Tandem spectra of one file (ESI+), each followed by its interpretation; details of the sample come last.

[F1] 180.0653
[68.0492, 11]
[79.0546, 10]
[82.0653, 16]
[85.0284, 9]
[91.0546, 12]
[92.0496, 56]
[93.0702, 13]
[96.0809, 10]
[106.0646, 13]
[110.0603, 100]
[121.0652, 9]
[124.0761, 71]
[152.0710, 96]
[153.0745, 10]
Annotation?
The ion is C9H10NO3+. Confidence 1.00. Observed at 19.0 min.
Annotated peaks: 152.0710: C8H10NO2+ (loss of CO); 124.0761: C7H10NO+ (loss of C2O2); 121.0652: C8H9O+ (loss of CHNO2); 110.0603: C6H8NO+ (loss of C3H2O2); 106.0646: C7H8N+ (loss of C2H2O3); 96.0809: C6H10N+ (loss of C3O3); 93.0702: C7H9+ (loss of C2HNO3); 92.0496: C6H6N+ (loss of C3H4O3); 91.0546: C7H7+ (loss of C2H3NO3); 85.0284: C4H5O2+ (loss of C5H5NO); 82.0653: C5H8N+ (loss of C4H2O3); 79.0546: C6H7+; 68.0492: C4H6N+

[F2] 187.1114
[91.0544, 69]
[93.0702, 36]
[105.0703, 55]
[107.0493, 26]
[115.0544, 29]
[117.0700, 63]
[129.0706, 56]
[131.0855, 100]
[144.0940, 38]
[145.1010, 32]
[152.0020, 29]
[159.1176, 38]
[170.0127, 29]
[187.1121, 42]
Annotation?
The ion is C13H15O+. Confidence 0.99. Observed at 19.0 min.
Annotated peaks: 187.1121: C13H15O+ (precursor); 159.1176: C12H15+ (loss of CO); 145.1010: C11H13+ (loss of C2H2O); 144.0940: C11H12+•; 131.0855: C10H11+ (loss of C3H4O); 129.0706: C10H9+ (loss of C3H6O); 117.0700: C9H9+ (loss of C4H6O); 115.0544: C9H7+ (loss of C4H8O); 107.0493: C7H7O+ (loss of C6H8); 105.0703: C8H9+ (loss of C5H6O); 93.0702: C7H9+ (loss of C6H6O); 91.0544: C7H7+ (loss of C6H8O)

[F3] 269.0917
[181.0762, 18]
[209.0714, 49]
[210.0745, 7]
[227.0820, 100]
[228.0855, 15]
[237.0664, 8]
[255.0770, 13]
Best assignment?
The ion is C15H13N2O3+. Class: Harmala alkaloids. Confidence 1.00. Observed at 19.0 min.
Annotated peaks: 255.0770: C14H11N2O3+ (loss of CH2); 237.0664: C14H9N2O2+ (loss of CH4O); 227.0820: C13H11N2O2+ (loss of C2H2O); 209.0714: C13H9N2O+ (loss of C2H4O2); 181.0762: C12H9N2+ (loss of C3H4O3)

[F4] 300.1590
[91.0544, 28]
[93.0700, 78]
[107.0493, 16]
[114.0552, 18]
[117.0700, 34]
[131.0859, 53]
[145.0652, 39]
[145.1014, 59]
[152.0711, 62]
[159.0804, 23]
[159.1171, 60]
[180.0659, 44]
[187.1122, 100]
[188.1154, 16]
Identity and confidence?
Ion C18H22NO3+, likely [M+H]+ of C18H21NO3; structure open. Confidence 0.95. Observed at 19.1 min.
Annotated peaks: 187.1122: C13H15O+; 180.0659: C9H10NO3+; 159.1171: C12H15+; 159.0804: C11H11O+; 152.0711: C8H10NO2+; 145.1014: C11H13+; 145.0652: C10H9O+; 131.0859: C10H11+; 117.0700: C9H9+; 114.0552: C5H8NO2+; 107.0493: C7H7O+; 93.0700: C7H9+; 91.0544: C7H7+
Chance of each structure: CC=CC=C(C)C=CC=CC=CC(=O)NC1=C(O)CCC1=O as [M+H]+ 7%; CC=CC=C(C)C=CC=CC(O)CC(=O)NC1=C(O)CCC1=O as [M+H-H2O]+ 4%; something else 89%

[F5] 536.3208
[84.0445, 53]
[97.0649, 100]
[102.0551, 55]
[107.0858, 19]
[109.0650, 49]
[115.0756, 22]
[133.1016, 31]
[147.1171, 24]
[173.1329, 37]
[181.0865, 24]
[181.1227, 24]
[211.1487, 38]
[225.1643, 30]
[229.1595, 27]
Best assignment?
The ion is C29H46NO8+. Confidence 0.99. Observed at 19.5 min.
Annotated peaks: 229.1595: C16H21O+; 225.1643: C17H21+; 211.1487: C16H19+; 181.1227: C11H17O2+; 181.0865: C10H13O3+; 173.1329: C13H17+; 147.1171: C11H15+; 133.1016: C10H13+; 115.0756: C6H11O2+; 109.0650: C7H9O+; 107.0858: C8H11+; 102.0551: C4H8NO2+; 97.0649: C6H9O+; 84.0445: C4H6NO+

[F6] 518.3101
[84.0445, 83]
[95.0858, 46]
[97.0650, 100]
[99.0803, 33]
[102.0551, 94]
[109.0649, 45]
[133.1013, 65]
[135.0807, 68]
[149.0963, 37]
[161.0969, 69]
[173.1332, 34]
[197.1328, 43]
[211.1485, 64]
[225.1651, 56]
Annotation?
Ion C29H44NO7+, likely [M+H]+ of C29H43NO7; structure open. Confidence 0.76. Observed at 19.5 min.
Annotated peaks: 225.1651: C17H21+; 211.1485: C16H19+; 197.1328: C15H17+; 173.1332: C13H17+; 161.0969: C11H13O+; 149.0963: C10H13O+; 135.0807: C9H11O+; 133.1013: C10H13+; 109.0649: C7H9O+; 102.0551: C4H8NO2+; 99.0803: C6H11O+; 97.0650: C6H9O+; 95.0858: C7H11+; 84.0445: C4H6NO+

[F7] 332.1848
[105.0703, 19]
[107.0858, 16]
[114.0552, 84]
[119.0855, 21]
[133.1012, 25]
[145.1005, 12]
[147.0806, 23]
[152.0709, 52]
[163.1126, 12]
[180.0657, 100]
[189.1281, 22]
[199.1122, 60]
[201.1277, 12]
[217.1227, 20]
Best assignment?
The ion is C19H26NO4+. Confidence 0.99. Observed at 19.6 min.
Annotated peaks: 217.1227: C14H17O2+; 201.1277: C14H17O+; 199.1122: C14H15O+; 189.1281: C13H17O+; 180.0657: C9H10NO3+; 163.1126: C11H15O+; 152.0709: C8H10NO2+; 147.0806: C10H11O+; 145.1005: C11H13+; 133.1012: C10H13+; 119.0855: C9H11+; 114.0552: C5H8NO2+; 107.0858: C8H11+; 105.0703: C8H9+

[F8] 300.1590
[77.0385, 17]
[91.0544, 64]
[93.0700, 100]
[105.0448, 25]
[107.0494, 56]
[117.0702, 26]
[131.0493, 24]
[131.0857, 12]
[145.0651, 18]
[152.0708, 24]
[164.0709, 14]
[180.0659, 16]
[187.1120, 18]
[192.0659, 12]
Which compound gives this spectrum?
Ion C18H22NO3+, likely [M+H]+ of C18H21NO3; structure open. Confidence 0.93. Observed at 19.8 min.
Annotated peaks: 192.0659: C10H10NO3+; 187.1120: C13H15O+; 180.0659: C9H10NO3+; 164.0709: C9H10NO2+; 152.0708: C8H10NO2+; 145.0651: C10H9O+; 131.0857: C10H11+; 131.0493: C9H7O+; 117.0702: C9H9+; 107.0494: C7H7O+; 93.0700: C7H9+; 91.0544: C7H7+; 77.0385: C6H5+
Chance of each structure: CC=CC=C(C)C=CC=CC=CC(=O)NC1=C(O)CCC1=O as [M+H]+ 7%; CC=CC=C(C)C=CC=CC(O)CC(=O)NC1=C(O)CCC1=O as [M+H-H2O]+ 4%; something else 89%

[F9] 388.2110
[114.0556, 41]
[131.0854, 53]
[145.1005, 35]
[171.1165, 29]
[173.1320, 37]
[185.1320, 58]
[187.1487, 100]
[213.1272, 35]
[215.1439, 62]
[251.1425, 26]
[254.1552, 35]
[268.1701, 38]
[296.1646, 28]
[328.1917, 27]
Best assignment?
The ion is C22H30NO5+. Confidence 0.99. Observed at 20.0 min.
Annotated peaks: 328.1917: C20H26NO3+ (loss of C2H4O2); 296.1646: C19H22NO2+ (loss of C3H8O3); 268.1701: C18H22NO+; 254.1552: C17H20NO+; 251.1425: C18H19O+; 215.1439: C15H19O+; 213.1272: C15H17O+; 187.1487: C14H19+; 185.1320: C14H17+; 173.1320: C13H17+; 171.1165: C13H15+; 145.1005: C11H13+; 131.0854: C10H11+; 114.0556: C5H8NO2+

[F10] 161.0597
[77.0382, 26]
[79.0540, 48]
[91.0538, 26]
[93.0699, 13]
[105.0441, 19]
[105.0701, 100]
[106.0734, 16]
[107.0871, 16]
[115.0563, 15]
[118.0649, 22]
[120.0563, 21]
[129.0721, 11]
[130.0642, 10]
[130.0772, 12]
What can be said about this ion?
The ion is C10H9O2+. Confidence 0.99. Observed at 20.2 min.
Annotated peaks: 120.0563: C8H8O+•; 105.0701: C8H9+ (loss of C2O2); 91.0538: C7H7+ (loss of C3H2O2); 79.0540: C6H7+ (loss of C4H2O2); 77.0382: C6H5+ (loss of C4H4O2)
Chance of each structure for C10H8O2 [M+H]+: 7-Methylcoumarin, Cc1ccc2ccc(=O)oc2c1 17%; 4-Methylcoumarin, Cc1cc(=O)oc2ccccc12 4%; 6-Methylcoumarin, Cc1ccc2oc(=O)ccc2c1 3%; something else 76%

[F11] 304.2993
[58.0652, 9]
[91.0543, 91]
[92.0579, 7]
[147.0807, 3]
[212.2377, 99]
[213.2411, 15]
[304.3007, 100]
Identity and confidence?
Benzododecinium, CCCCCCCCCCCC[N+](C)(C)Cc1ccccc1 or a close isomer (C21H38N, [M]+). Class: Benzene and substituted derivatives. Confidence 0.93. Observed at 20.3 min.
Annotated peaks: 304.3007: C21H38N+ (precursor); 212.2377: C14H30N+ (loss of C7H8); 91.0543: C7H7+; 58.0652: C3H8N+
Chance of each structure for C21H38N [M]+: Benzododecinium, CCCCCCCCCCCC[N+](C)(C)Cc1ccccc1 93%; something else 7%

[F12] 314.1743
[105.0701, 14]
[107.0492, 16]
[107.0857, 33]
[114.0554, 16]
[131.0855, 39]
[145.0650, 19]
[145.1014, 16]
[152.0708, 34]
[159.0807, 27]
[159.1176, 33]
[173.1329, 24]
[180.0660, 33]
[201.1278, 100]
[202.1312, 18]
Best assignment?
The ion is C19H24NO3+. Confidence 0.99. Observed at 20.4 min.
Annotated peaks: 201.1278: C14H17O+; 180.0660: C9H10NO3+; 173.1329: C13H17+; 159.1176: C12H15+; 159.0807: C11H11O+; 152.0708: C8H10NO2+; 145.1014: C11H13+; 145.0650: C10H9O+; 131.0855: C10H11+; 114.0554: C5H8NO2+; 107.0857: C8H11+; 107.0492: C7H7O+; 105.0701: C8H9+

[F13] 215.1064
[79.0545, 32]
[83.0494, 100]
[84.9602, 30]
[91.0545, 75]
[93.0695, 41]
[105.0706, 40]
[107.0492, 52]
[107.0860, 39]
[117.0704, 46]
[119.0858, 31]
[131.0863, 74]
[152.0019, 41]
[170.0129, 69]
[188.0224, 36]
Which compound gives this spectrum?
The ion is C14H15O2+. Confidence 0.97. Observed at 20.4 min.
Annotated peaks: 131.0863: C10H11+ (loss of C4H4O2); 119.0858: C9H11+ (loss of C5H4O2); 117.0704: C9H9+ (loss of C5H6O2); 107.0860: C8H11+; 107.0492: C7H7O+; 105.0706: C8H9+; 93.0695: C7H9+; 91.0545: C7H7+; 83.0494: C5H7O+; 79.0545: C6H7+

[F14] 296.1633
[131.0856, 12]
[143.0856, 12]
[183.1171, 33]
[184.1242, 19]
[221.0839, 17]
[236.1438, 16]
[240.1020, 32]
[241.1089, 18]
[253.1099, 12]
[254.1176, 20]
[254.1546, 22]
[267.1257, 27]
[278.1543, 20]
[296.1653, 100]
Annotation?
The ion is C19H22NO2+. Confidence 0.98. Observed at 20.7 min.
Annotated peaks: 296.1653: C19H22NO2+ (precursor); 278.1543: C19H20NO+ (loss of H2O); 267.1257: C17H17NO2+•; 254.1546: C17H20NO+ (loss of C2H2O); 254.1176: C16H16NO2+ (loss of C3H6); 253.1099: C16H15NO2+•; 240.1020: C15H14NO2+ (loss of C4H8); 236.1438: C17H18N+ (loss of C2H4O2); 221.0839: C15H11NO+•; 184.1242: C14H16+•; 183.1171: C14H15+; 143.0856: C11H11+; 131.0856: C10H11+

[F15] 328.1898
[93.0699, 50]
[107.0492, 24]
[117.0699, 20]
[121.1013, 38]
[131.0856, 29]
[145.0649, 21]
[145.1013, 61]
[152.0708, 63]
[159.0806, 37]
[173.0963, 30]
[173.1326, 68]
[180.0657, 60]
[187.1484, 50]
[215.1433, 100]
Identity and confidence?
The ion is C20H26NO3+. Confidence 0.97. Observed at 21.8 min.
Annotated peaks: 215.1433: C15H19O+; 187.1484: C14H19+; 180.0657: C9H10NO3+; 173.1326: C13H17+; 173.0963: C12H13O+; 159.0806: C11H11O+; 152.0708: C8H10NO2+; 145.1013: C11H13+; 145.0649: C10H9O+; 131.0856: C10H11+; 121.1013: C9H13+; 117.0699: C9H9+; 107.0492: C7H7O+; 93.0699: C7H9+

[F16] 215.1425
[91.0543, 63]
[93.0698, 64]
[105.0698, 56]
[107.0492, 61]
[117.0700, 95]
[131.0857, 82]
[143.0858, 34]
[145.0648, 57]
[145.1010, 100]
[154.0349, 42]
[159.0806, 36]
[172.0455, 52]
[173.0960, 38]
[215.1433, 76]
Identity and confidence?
The ion is C15H19O+. Confidence 1.00. Possibly an in-source product of F15. Observed at 21.8 min.
Annotated peaks: 215.1433: C15H19O+ (precursor); 173.0960: C12H13O+ (loss of C3H6); 159.0806: C11H11O+ (loss of C4H8); 145.1010: C11H13+ (loss of C4H6O); 145.0648: C10H9O+ (loss of C5H10); 143.0858: C11H11+ (loss of C4H8O); 131.0857: C10H11+ (loss of C5H8O); 117.0700: C9H9+ (loss of C6H10O); 107.0492: C7H7O+; 105.0698: C8H9+; 93.0698: C7H9+; 91.0543: C7H7+

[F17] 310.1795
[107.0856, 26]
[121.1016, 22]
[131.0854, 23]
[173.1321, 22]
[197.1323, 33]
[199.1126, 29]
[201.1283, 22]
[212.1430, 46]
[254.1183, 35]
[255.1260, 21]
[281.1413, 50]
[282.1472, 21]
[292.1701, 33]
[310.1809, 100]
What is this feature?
The ion is C20H24NO2+. Confidence 0.96. Observed at 21.9 min.
Annotated peaks: 310.1809: C20H24NO2+ (precursor); 292.1701: C20H22NO+ (loss of H2O); 281.1413: C18H19NO2+•; 255.1260: C16H17NO2+•; 254.1183: C16H16NO2+ (loss of C4H8); 212.1430: C15H18N+ (loss of C5H6O2); 201.1283: C14H17O+; 199.1126: C14H15O+; 197.1323: C15H17+; 173.1321: C13H17+; 131.0854: C10H11+; 121.1016: C9H13+; 107.0856: C8H11+

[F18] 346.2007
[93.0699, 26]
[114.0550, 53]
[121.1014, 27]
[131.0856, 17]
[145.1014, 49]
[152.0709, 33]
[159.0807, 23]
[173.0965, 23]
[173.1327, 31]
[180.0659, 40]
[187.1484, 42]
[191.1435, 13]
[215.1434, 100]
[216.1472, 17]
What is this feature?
Ion formula probably C20H28NO4+. Confidence 0.83. Observed at 21.9 min.
Annotated peaks: 215.1434: C15H19O+; 191.1435: C13H19O+; 187.1484: C14H19+; 180.0659: C9H10NO3+; 173.1327: C13H17+; 173.0965: C12H13O+; 159.0807: C11H11O+; 152.0709: C8H10NO2+; 145.1014: C11H13+; 131.0856: C10H11+; 121.1014: C9H13+; 114.0550: C5H8NO2+; 93.0699: C7H9+

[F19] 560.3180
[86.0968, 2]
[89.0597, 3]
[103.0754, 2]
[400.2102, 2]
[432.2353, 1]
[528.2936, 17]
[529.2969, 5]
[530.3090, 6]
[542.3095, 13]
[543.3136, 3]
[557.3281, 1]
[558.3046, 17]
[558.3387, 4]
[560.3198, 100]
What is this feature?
Ion C29H47NNaO8+, likely [M+Na]+ of C29H47NO8; structure open. Confidence 0.96. Observed at 21.9 min.
Annotated peaks: 560.3198: C29H47NNaO8+ (precursor); 542.3095: C29H45NNaO7+ (loss of H2O); 530.3090: C28H45NNaO7+ (loss of CH2O); 528.2936: C28H43NNaO7+ (loss of CH4O); 432.2353: C22H35NNaO6+; 400.2102: C21H31NNaO5+; 103.0754: C5H11O2+; 86.0968: C5H12N+

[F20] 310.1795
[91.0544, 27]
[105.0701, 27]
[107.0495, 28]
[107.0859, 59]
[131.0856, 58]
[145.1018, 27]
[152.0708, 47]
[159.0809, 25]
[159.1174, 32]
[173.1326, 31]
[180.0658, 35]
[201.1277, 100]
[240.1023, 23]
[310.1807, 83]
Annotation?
The ion is C20H24NO2+. Confidence 0.98. Observed at 22.3 min.
Annotated peaks: 310.1807: C20H24NO2+ (precursor); 240.1023: C15H14NO2+ (loss of C5H10); 201.1277: C14H17O+; 173.1326: C13H17+; 159.1174: C12H15+; 159.0809: C11H11O+; 152.0708: C8H10NO2+; 145.1018: C11H13+; 131.0856: C10H11+; 107.0859: C8H11+; 107.0495: C7H7O+; 105.0701: C8H9+; 91.0544: C7H7+

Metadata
Source: Streptomyces
MS platform: maXis
Preparation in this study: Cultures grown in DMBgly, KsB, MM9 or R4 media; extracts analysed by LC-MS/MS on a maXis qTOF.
Run details: strain: DH12; medium: R4
Dataset: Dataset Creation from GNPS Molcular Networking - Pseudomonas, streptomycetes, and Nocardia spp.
